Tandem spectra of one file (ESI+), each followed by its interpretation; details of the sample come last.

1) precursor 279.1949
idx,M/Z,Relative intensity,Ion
1,137.0962,100,C9H13O+
2,279.1952,54,C17H27O3+ precursor
3,261.1848,25,C17H25O2+ (loss of H2O)
4,233.1898,12,C16H25O+ (loss of CH2O2)
5,149.0961,8,C10H13O+
6,71.0494,7,C4H7O+
7,95.0856,6,C7H11+
8,133.1011,5,C10H13+
9,107.0855,5,C8H11+
10,93.0700,5,C7H9+
11,135.0806,5,C9H11O+
12,109.1016,4,C8H13+
13,121.1014,4,C9H13+
14,81.0700,4,C6H9+
15,69.0338,4,
16,138.0994,4,
17,105.0697,4,
18,262.1883,3,
19,67.0545,3,
20,95.0492,3,
21,163.1122,3,
22,147.1170,3,
23,55.0548,3,
24,243.1745,3,
25,151.1119,3,
26,119.0855,3,
27,69.0703,2,
28,79.0545,2,
29,215.1800,2,
30,123.0807,2,
31,131.0855,2,
32,159.1168,2,
33,161.0964,2,
34,173.1325,2,
35,145.1013,2,
36,83.0857,2,
Annotation: The ion is C17H27O3+. (p = 0.99). Retention time: 227 s.

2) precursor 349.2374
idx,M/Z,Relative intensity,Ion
1,83.0856,100,C6H11+
2,131.0857,95,C10H11+
3,117.0701,57,C9H9+
4,299.2000,54,C20H27O2+ (loss of CH6O2)
5,177.0913,47,C11H13O2+
6,91.0542,42,C7H7+
7,105.0698,41,C8H9+
8,55.0547,39,C4H7+
9,191.1068,38,C12H15O2+
10,159.0804,37,C11H11O+
11,173.0959,37,C12H13O+
12,149.0963,36,C10H13O+
13,93.0700,35,C7H9+
14,115.1121,35,C7H15O+
15,145.1016,34,C11H13+
16,169.1014,33,C13H13+
17,107.0855,30,C8H11+
18,71.0858,30,C5H11+
19,187.1120,30,C13H15O+
20,317.2111,27,C20H29O3+ (loss of CH4O)
21,67.0545,27,C5H7+
22,81.0701,26,C6H9+
23,85.1011,25,C6H13+
24,121.1013,24,C9H13+
25,79.0546,24,C6H7+
26,141.0702,23,C11H9+
27,99.0806,22,C6H11O+
28,129.0699,21,C10H9+
29,205.1224,21,C13H17O2+
30,147.0805,21,C10H11O+
31,143.0855,21,C11H11+
32,135.0804,21,C9H11O+
33,119.0855,20,C9H11+
34,111.0805,19,C7H11O+
35,95.0855,19,C7H11+
36,83.0492,17,C5H7O+
Annotation: The ion is C21H33O4+. (p = 1.00). Retention time: 234 s.

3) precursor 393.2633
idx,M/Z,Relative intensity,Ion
1,71.0859,100,C5H11+
2,59.0608,75,
3,301.2156,74,C20H29O2+ (loss of C3H8O3)
4,117.0699,71,C9H9+
5,91.0541,67,C7H7+
6,149.0238,61,C8H5O3+
7,393.2634,61,C23H37O5+ precursor
8,105.0701,59,C8H9+
9,93.0700,57,C7H9+
10,99.0805,57,C6H11O+
11,143.0857,53,C11H11+
12,81.0700,52,C6H9+
13,131.0855,51,C10H11+
14,67.0545,51,C5H7+
15,157.1009,49,C12H13+
16,133.1011,47,C10H13+
17,169.1013,46,C13H13+
18,79.0544,46,C6H7+
19,129.0697,46,C10H9+
20,375.2513,43,
21,185.1323,43,C14H17+
22,119.0856,42,C9H11+
23,283.2044,42,
24,145.1014,39,C11H13+
25,187.1116,38,C13H15O+
26,129.0545,38,C6H9O3+
27,173.1329,36,C13H17+
28,171.1169,35,C13H15+
29,95.0855,35,C7H11+
30,107.0854,34,C8H11+
31,161.0962,34,C11H13O+
32,137.0961,32,C9H13O+
33,71.0494,31,C4H7O+
34,155.0858,30,C12H11+
35,139.1120,30,C9H15O+
36,183.1168,29,C14H15+
Annotation: The ion is C23H37O5+. (p = 1.00). Retention time: 229 s.

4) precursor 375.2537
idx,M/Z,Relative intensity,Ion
1,375.2538,100,C23H35O4+ precursor
2,283.2049,62,C20H27O+ (loss of C3H8O3)
3,71.0858,50,C5H11+
4,91.0541,43,C7H7+
5,129.0699,43,C10H9+
6,99.0804,42,C6H11O+
7,131.0857,41,C10H11+
8,143.0855,41,C11H11+
9,117.0699,40,C9H9+
10,169.1012,40,C13H13+
11,157.1014,35,C12H13+
12,119.0856,34,C9H11+
13,171.1168,34,C13H15+
14,81.0700,31,C6H9+
15,69.0702,31,C5H9+
16,185.1322,30,C14H17+
17,301.2154,30,C20H29O2+ (loss of C3H6O2)
18,103.0389,30,C4H7O3+
19,265.1949,30,C20H25+
20,145.1011,29,C11H13+
21,241.1947,29,C18H25+
22,93.0700,28,C7H9+
23,67.0547,27,C5H7+
24,79.0545,27,C6H7+
25,255.2113,26,C19H27+
26,105.0700,25,C8H9+
27,195.1172,25,C15H15+
28,187.1117,24,C13H15O+
29,199.1482,23,C15H19+
30,155.0857,23,C12H11+
31,133.1016,21,C10H13+
32,183.1169,20,C14H15+
33,141.1274,20,C9H17O+
34,239.1793,19,C18H23+
35,95.0856,19,C7H11+
36,107.0855,19,C8H11+
Annotation: The ion is C23H35O4+. (p = 1.00) May be an in-source fragment of scan 3. Retention time: 228 s.

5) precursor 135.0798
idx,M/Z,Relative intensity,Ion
1,107.0856,100,C8H11+ (loss of CO)
2,71.0294,15,
3,135.0805,14,C9H11O+ precursor
4,91.0543,11,C7H7+ (loss of C2H4O)
5,105.0699,10,C8H9+ (loss of CH2O)
6,109.0648,7,C7H9O+ (loss of C2H2)
7,108.0887,5,
8,80.0345,4,
9,119.0605,4,
10,73.0288,4,
11,79.0544,4,
12,57.0340,2,
13,93.0700,2,
14,69.0339,2,
15,72.0282,2,
16,83.0382,2,
17,109.0762,2,
18,107.0496,1,
19,91.0007,1,
20,65.0391,1,
21,74.0238,1,
Annotation: C9H11O+; most likely C9H10O as [M+H]+. No structure assigned. Likely class: Benzene and substituted derivatives. (p = 0.98). Retention time: 231 s.
Ranked candidates for C9H10O [M+H]+: 0.16 2,4-Dimethylbenzaldehyde, Cc1ccc(C=O)c(C)c1; 0.09 3,4-Dimethylbenzaldehyde, Cc1ccc(C=O)cc1C; 0.05 3,5-Dimethylbenzaldehyde, Cc1cc(C)cc(C=O)c1; 0.04 2,3-Dimethylbenzaldehyde, Cc1cccc(C=O)c1C; 0.66 other

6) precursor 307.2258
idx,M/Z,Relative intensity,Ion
1,275.2002,100,C18H27O2+ (loss of CH4O)
2,151.1118,23,C10H15O+
3,247.2054,21,C17H27O+ (loss of C2H4O2)
4,163.1118,21,C11H15O+
5,307.2258,18,C19H31O3+ precursor
6,276.2036,10,
7,107.0855,8,C8H11+
8,149.0962,8,C10H13O+
9,147.1169,8,C11H15+
10,135.1168,7,C10H15+
11,175.1483,5,C13H19+
12,95.0855,5,C7H11+
13,257.1902,5,C18H25O+ (loss of CH6O2)
14,121.1012,5,C9H13+
15,177.1274,5,C12H17O+
16,229.1948,4,
17,219.2107,4,
18,119.0854,3,
19,173.1323,3,
20,133.1009,3,
21,81.0700,3,
22,161.1323,3,
23,55.0553,3,
24,109.1010,3,
25,135.0807,3,
26,239.1791,3,
27,93.0698,3,
28,79.0545,3,
29,159.1167,3,
30,248.2087,3,
31,145.1008,3,
32,97.1011,3,
33,123.0804,3,
34,105.0700,3,
35,137.0970,2,
36,69.0709,2,
Annotation: The ion is C19H31O3+. (p = 1.00). Retention time: 238 s.

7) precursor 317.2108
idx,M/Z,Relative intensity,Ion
1,71.0858,100,C5H11+
2,99.0804,62,C6H11O+
3,151.1120,43,C10H15O+
4,317.2106,43,C20H29O3+ precursor
5,251.1642,40,C15H23O3+ (loss of C5H6)
6,117.0699,38,C9H9+
7,105.0699,37,C8H9+
8,91.0542,37,C7H7+
9,299.2001,33,C20H27O2+ (loss of H2O)
10,131.0854,31,C10H11+
11,143.0856,31,C11H11+
12,129.0699,29,C10H9+
13,119.0855,28,C9H11+
14,79.0545,25,C6H7+
15,93.0700,25,C7H9+
16,111.0441,23,C6H7O2+
17,201.1272,23,C14H17O+
18,107.0856,23,C8H11+
19,67.0546,22,C5H7+
20,81.0700,22,C6H9+
21,155.0851,22,C12H11+
22,111.0805,21,C7H11O+
23,183.1167,20,C14H15+
24,169.1013,20,C13H13+
25,185.0959,19,C13H13O+
26,95.0856,19,C7H11+
27,157.1015,19,C12H13+
28,141.0697,17,C11H9+
29,87.0442,17,C4H7O2+
30,55.0183,16,C3H3O+
31,149.0959,16,C10H13O+
32,171.1172,16,C13H15+
33,173.0963,16,C12H13O+
34,281.1879,16,
35,69.0701,15,C5H9+
36,83.0856,15,C6H11+
Annotation: The ion is C20H29O3+. (p = 1.00). Retention time: 230 s.

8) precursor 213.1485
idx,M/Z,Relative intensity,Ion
1,81.0700,100,C6H9+
2,149.1327,75,C11H17+ (loss of CH2O2 + H2O)
3,93.0700,74,C7H9+
4,67.0546,66,C5H7+
5,107.0855,35,C8H11+
6,159.1171,33,C12H15+ (loss of 3 H2O)
7,149.9404,29,
8,95.0857,28,C7H11+
9,121.1013,27,C9H13+ (loss of C3H8O3)
10,135.1168,24,C10H15+ (loss of C2H6O3)
11,69.0703,24,C5H9+
12,79.0544,23,C6H7+
13,91.0542,20,C7H7+
14,133.1014,20,C10H13+ (loss of C2H8O3)
15,83.0856,19,C6H11+
16,177.1281,19,C12H17O+ (loss of 2 H2O)
17,57.0703,15,C4H9+
18,97.0648,14,C6H9O+
19,111.0805,14,C7H11O+
20,131.9299,14,
21,195.1379,13,C12H19O2+ (loss of H2O)
22,71.0858,11,C5H11+
23,57.0339,11,C3H5O+
24,131.0854,9,C10H11+ (loss of C2H10O3)
25,171.1170,9,
26,117.0699,9,C9H9+ (loss of C3H12O3)
27,119.0856,9,C9H11+ (loss of C3H10O3)
28,88.0756,9,
29,71.0493,5,C4H7O+
30,123.1168,5,C9H15+ (loss of C3H6O3)
31,55.0547,5,C4H7+
32,150.1366,5,
33,157.1011,4,
34,105.0701,4,C8H9+
35,85.1011,4,
36,83.0490,4,
Annotation: The ion is C12H21O3+. (p = 1.00). Retention time: 238 s.

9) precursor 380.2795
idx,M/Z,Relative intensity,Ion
1,151.1118,100,C10H15O+
2,251.1641,83,C15H23O3+
3,99.0805,81,C6H11O+
4,71.0858,80,C5H11+
5,117.0698,53,C9H9+
6,201.1275,42,C14H17O+
7,317.2096,27,
8,131.0856,26,C10H11+
9,135.0807,21,C9H11O+
10,183.1172,21,C14H15+
11,299.2011,20,C20H27O2+ (loss of C2H11NO2)
12,91.0545,16,C7H7+
13,143.0858,16,C11H11+
14,105.0702,16,C8H9+
15,107.0858,15,C8H11+
16,233.1539,14,C15H21O2+
17,119.0859,14,C9H11+
18,93.0701,14,C7H9+
19,79.0545,14,C6H7+
20,155.0862,14,C12H11+
21,129.0701,13,C10H9+
22,141.0701,13,C11H9+
23,157.1014,8,C12H13+
24,111.0443,8,C6H7O2+
25,67.0547,8,C5H7+
26,185.0966,7,C13H13O+
27,95.0856,7,C7H11+
28,199.1111,6,C14H15O+
29,203.1075,6,C13H15O2+
30,109.0648,6,C7H9O+
31,101.0599,6,C5H9O2+
32,169.1017,6,C13H13+
33,133.1012,6,C10H13+
34,167.1070,6,C10H15O2+
35,69.0703,6,C5H9+
36,281.1902,6,C20H25O+ (loss of C2H13NO3)
Annotation: The ion is C22H38NO4+. (p = 0.99). Retention time: 229 s.

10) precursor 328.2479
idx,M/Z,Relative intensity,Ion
1,233.1537,100,C15H21O2+ (loss of C3H13NO2)
2,265.1796,65,C16H25O3+ (loss of C2H9NO)
3,109.0648,51,C7H9O+
4,205.1588,32,
5,275.2002,20,C18H27O2+ (loss of 2 H2O + NH3)
6,81.0701,17,C6H9+
7,121.0648,15,C8H9O+
8,251.1638,13,C15H23O3+ (loss of C3H11NO)
9,215.1434,13,C15H19O+
10,95.0856,12,C7H11+
11,133.1010,11,C10H13+
12,119.0857,10,C9H11+
13,223.1696,10,C14H23O2+
14,105.0699,9,C8H9+
15,147.1171,9,C11H15+
16,107.0856,9,C8H11+
17,89.0597,9,
18,187.1482,9,
19,197.1324,8,C15H17+
20,293.2104,8,C18H29O3+ (loss of H2O + NH3)
21,234.1573,8,
22,181.1587,8,C12H21O+
23,145.1012,7,C11H13+
24,121.1013,7,C9H13+
25,93.0700,7,C7H9+
26,173.1324,6,C13H17+
27,123.0804,6,C8H11O+
28,135.0806,6,C9H11O+
29,79.0544,6,C6H7+
30,109.1011,6,C8H13+
31,149.0962,6,C10H13O+
32,67.0545,5,C5H7+
33,137.0961,5,C9H13O+
34,131.0856,5,C10H11+
35,266.1832,4,
36,163.1121,4,C11H15O+
Annotation: C18H34NO4+; most likely C18H30O4 as [M+NH4]+. No structure assigned. (p = 0.92). Retention time: 233 s.

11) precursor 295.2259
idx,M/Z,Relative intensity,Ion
1,295.2263,100,C18H31O3+ precursor
2,277.2159,65,C18H29O2+ (loss of H2O)
3,165.1275,47,C11H17O+
4,85.1013,34,C6H13+
5,113.0961,27,C7H13O+
6,81.0701,17,C6H9+
7,67.0546,17,C5H7+
8,95.0492,16,C6H7O+
9,95.0856,14,C7H11+
10,93.0699,14,C7H9+
11,151.1118,12,C10H15O+
12,69.0702,11,C5H9+
13,79.0544,11,C6H7+
14,109.1013,11,C8H13+
15,107.0856,11,C8H11+
16,57.0704,10,C4H9+
17,55.0547,9,C4H7+
18,83.0857,9,C6H11+
19,91.0543,9,C7H7+
20,97.1012,8,C7H13+
21,81.0337,8,C5H5O+
22,105.0699,7,C8H9+
23,147.1169,7,C11H15+
24,133.1012,7,C10H13+
25,278.2191,7,
26,121.1012,6,C9H13+
27,149.0963,6,C10H13O+
28,83.0493,6,C5H7O+
29,119.0856,6,C9H11+
30,125.0961,6,C8H13O+
31,179.1430,5,C12H19O+
32,135.1169,4,C10H15+
33,207.1378,4,C13H19O2+ (loss of C5H12O)
34,161.1325,4,C12H17+
35,259.2060,4,C18H27O+ (loss of 2 H2O)
36,107.0492,4,C7H7O+
Annotation: The ion is C18H31O3+. (p = 1.00). Retention time: 232 s.

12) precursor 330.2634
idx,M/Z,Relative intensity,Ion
1,81.0700,100,C6H9+
2,93.0699,84,C7H9+
3,139.1118,78,C9H15O+
4,195.1380,74,
5,277.2155,69,C18H29O2+ (loss of 2 H2O + NH3)
6,95.0855,69,C7H11+
7,67.0546,67,C5H7+
8,135.1168,54,C10H15+
9,149.1326,51,C11H17+
10,79.0544,45,C6H7+
11,69.0702,44,C5H9+
12,121.1011,44,C9H13+
13,107.0855,43,C8H11+
14,133.1012,42,C10H13+
15,83.0856,40,C6H11+
16,71.0858,33,C5H11+
17,55.0547,33,C4H7+
18,295.2264,33,C18H31O3+ (loss of H2O + NH3)
19,159.1168,30,C12H15+
20,99.0804,30,C6H11O+
21,109.1012,28,C8H13+
22,91.0542,26,C7H7+
23,97.0648,25,C6H9O+
24,97.1012,25,C7H13+
25,105.0699,24,C8H9+
26,151.1117,23,C10H15O+
27,147.1168,23,C11H15+
28,119.0855,23,C9H11+
29,161.1325,21,C12H17+
30,131.0857,19,C10H11+
31,83.0493,19,C5H7O+
32,177.1276,18,C12H17O+
33,125.0962,18,C8H13O+
34,111.0805,17,C7H11O+
35,57.0703,15,C4H9+
36,123.1167,15,C9H15+
Annotation: C18H36NO4+; most likely C18H32O4 as [M+NH4]+. No structure assigned. (p = 0.91). Retention time: 235 s.

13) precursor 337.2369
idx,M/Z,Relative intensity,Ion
1,165.1275,100,C11H17O+
2,133.1012,97,C10H13+
3,109.1012,93,C8H13+
4,169.1223,65,C10H17O2+
5,107.0855,52,C8H11+
6,85.1012,47,C6H13+
7,93.0699,42,C7H9+
8,171.1168,41,C13H15+
9,113.0961,38,C7H13O+
10,81.0700,33,C6H9+
11,91.0542,30,C7H7+
12,67.0545,30,C5H7+
13,105.0699,29,C8H9+
14,151.1117,29,C10H15O+
15,189.1274,28,C13H17O+
16,135.0804,25,C9H11O+
17,131.0855,24,C10H11+
18,319.2264,23,C20H31O3+ (loss of H2O)
19,173.0961,23,C12H13O+
20,69.0702,23,C5H9+
21,301.2156,22,C20H29O2+ (loss of 2 H2O)
22,221.1535,20,C14H21O2+
23,149.0961,19,C10H13O+
24,79.0544,17,C6H7+
25,117.0698,17,C9H9+
26,129.0699,16,C10H9+
27,95.0855,15,C7H11+
28,107.0491,15,C7H7O+
29,217.1590,15,C15H21O+
30,123.1168,14,C9H15+
31,145.1012,14,C11H13+
32,57.0703,13,C4H9+
33,121.1011,12,C9H13+
34,95.0491,12,C6H7O+
35,109.0648,11,C7H9O+
36,191.1068,10,C12H15O2+
Annotation: The ion is C20H33O4+. (p = 1.00). Retention time: 240 s.

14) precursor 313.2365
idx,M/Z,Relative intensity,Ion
1,295.2262,100,C18H31O3+ (loss of H2O)
2,277.2158,47,C18H29O2+ (loss of 2 H2O)
3,165.1275,20,C11H17O+
4,85.1013,14,C6H13+
5,113.0961,11,C7H13O+
6,296.2295,9,
7,109.1012,8,C8H13+
8,81.0700,8,C6H9+
9,67.0546,7,C5H7+
10,151.1118,6,C10H15O+
11,107.0856,6,C8H11+
12,95.0855,6,C7H11+
13,133.1012,6,C10H13+
14,93.0699,5,C7H9+
15,95.0491,5,C6H7O+
16,278.2191,5,
17,69.0702,5,C5H9+
18,79.0544,4,C6H7+
19,147.1168,4,
20,57.0704,4,
21,83.0856,3,
22,105.0699,3,
23,97.1013,3,
24,125.0961,3,
25,91.0542,3,
26,55.0547,3,
27,121.1012,3,
28,149.0962,2,
29,119.0855,2,
30,179.1432,2,
31,83.0492,2,
32,135.1168,2,
33,81.0336,2,
34,259.2062,2,
35,207.1382,2,
36,161.1328,2,
Annotation: C18H33O4+; most likely C18H32O4 as [M+H]+. No structure assigned. (p = 0.91). Retention time: 233 s.

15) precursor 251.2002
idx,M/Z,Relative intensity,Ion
1,181.1588,100,C12H21O+ (loss of C4H6O)
2,81.0701,53,C6H9+
3,251.2005,48,C16H27O2+ precursor
4,109.1012,44,C8H13+
5,71.0495,43,C4H7O+
6,95.0856,39,C7H11+
7,123.1169,32,C9H15+
8,121.1015,16,C9H13+
9,67.0546,15,C5H7+
10,93.0700,13,C7H9+
11,135.1168,11,C10H15+
12,111.0806,11,C7H11O+
13,107.0854,10,C8H11+
14,83.0857,10,C6H11+
15,55.0548,9,C4H7+
16,233.1907,8,C16H25O+ (loss of H2O)
17,69.0703,8,C5H9+
18,69.0340,8,C4H5O+
19,137.1329,7,C10H17+
20,79.0546,6,C6H7+
21,163.1484,6,C12H19+ (loss of C4H8O2)
22,97.1014,6,C7H13+
23,209.1544,6,C13H21O2+ (loss of C3H6)
24,205.1950,6,C15H25+ (loss of CH2O2)
25,163.1125,5,C11H15O+ (loss of C5H12O)
26,139.0756,3,
27,149.1327,3,
28,165.1274,3,
29,149.0960,3,
30,182.1622,3,
31,195.1383,3,
32,99.0806,3,
33,109.0649,3,
34,125.0964,3,
35,84.9597,3,
36,137.0961,2,
Annotation: The ion is C16H27O2+. (p = 1.00). Retention time: 227 s.

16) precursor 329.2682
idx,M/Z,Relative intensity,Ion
1,81.0700,100,C6H9+
2,121.1012,99,C9H13+
3,261.1848,97,
4,135.1169,79,C10H15+
5,219.2109,73,C16H27+
6,95.0856,73,C7H11+
7,83.0857,65,C6H11+
8,69.0702,63,C5H9+
9,67.0546,59,C5H7+
10,237.2212,56,C16H29O+ (loss of C3H8O3)
11,149.1327,53,C11H17+
12,93.0699,50,C7H9+
13,137.0962,50,C9H13O+
14,311.2575,49,C19H35O3+ (loss of H2O)
15,293.2102,47,
16,107.0856,45,C8H11+
17,97.1012,44,C7H13+
18,262.1880,40,
19,109.1013,39,C8H13+
20,123.1167,34,C9H15+
21,79.0544,31,C6H7+
22,97.0649,31,C6H9O+
23,55.0547,28,C4H7+
24,265.1794,26,
25,111.0805,25,C7H11O+
26,137.1324,25,C10H17+
27,195.1376,25,
28,149.0962,24,C10H13O+
29,57.0704,24,C4H9+
30,71.0858,23,C5H11+
31,139.1117,23,C9H15O+
32,133.1013,20,C10H13+
33,163.1485,18,C12H19+
34,294.2132,18,
35,277.2152,17,C18H29O2+ (loss of CH8O2)
36,125.0962,17,C8H13O+
Annotation: The ion is C19H37O4+. Likely class: Glycerolipids. (p = 1.00). Retention time: 237 s.

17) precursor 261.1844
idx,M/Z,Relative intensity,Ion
1,261.1847,100,C17H25O2+ precursor
2,149.0963,69,C10H13O+
3,107.0855,36,C8H11+
4,133.1012,33,C10H13+
5,233.1896,30,C16H25O+ (loss of CO)
6,145.1014,30,C11H13+
7,135.0805,30,C9H11O+
8,121.1014,18,C9H13+
9,105.0699,15,C8H9+
10,81.0699,13,C6H9+
11,149.0229,12,
12,90.9767,11,
13,159.1174,11,C12H15+
14,95.0856,10,C7H11+
15,243.1755,10,C17H23O+ (loss of H2O)
16,137.0956,10,C9H13O+
17,119.0852,9,C9H11+
18,147.1165,9,C11H15+
19,93.0693,9,C7H9+
20,97.1013,9,C7H13+
21,131.0852,8,C10H11+
22,215.1823,8,
23,55.0548,7,C4H7+
24,79.0543,7,C6H7+
25,91.9947,7,
26,150.8539,7,
27,58.0334,6,
28,51.9746,5,
Annotation: The ion is C17H25O2+. (p = 1.00). Retention time: 239 s.

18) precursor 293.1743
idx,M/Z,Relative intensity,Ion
1,183.1169,100,C14H15+
2,117.0699,87,C9H9+
3,293.1752,81,C17H25O4+ precursor
4,91.0543,79,C7H7+
5,131.0856,76,C10H11+
6,201.1273,67,C14H17O+ (loss of C3H8O3)
7,119.0855,66,C9H11+
8,93.0700,66,C7H9+
9,141.0699,65,C11H9+
10,159.1169,65,C12H15+
11,173.1327,63,C13H17+
12,79.0544,61,C6H7+
13,81.0701,53,C6H9+
14,67.0546,46,C5H7+
15,105.0700,45,C8H9+
16,121.1013,41,C9H13+
17,135.0804,40,C9H11O+
18,123.0805,39,C8H11O+
19,107.0855,39,C8H11+
20,95.0856,38,C7H11+
21,185.1326,34,C14H17+
22,203.1433,32,C14H19O+ (loss of C3H6O3)
23,157.1013,30,C12H13+
24,145.1014,26,C11H13+
25,155.0855,23,C12H11+
26,57.0340,21,C3H5O+
27,129.0699,21,C10H9+
28,219.1379,21,C14H19O2+ (loss of C3H6O2)
29,175.1480,21,C13H19+
30,133.1016,20,C10H13+
31,95.0492,20,C6H7O+
32,97.0648,19,C6H9O+
33,161.1323,19,C12H17+
34,121.0649,18,C8H9O+
35,149.0962,18,C10H13O+
36,261.1847,17,
Annotation: The ion is C17H25O4+. (p = 0.99). Retention time: 228 s.

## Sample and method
Source given for the study: environmental samples
Acquired on: Q Exactive
Preparation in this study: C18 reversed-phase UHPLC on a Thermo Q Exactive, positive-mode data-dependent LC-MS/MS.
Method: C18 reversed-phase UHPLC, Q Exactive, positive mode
Project: EMP 500 Metabolomics
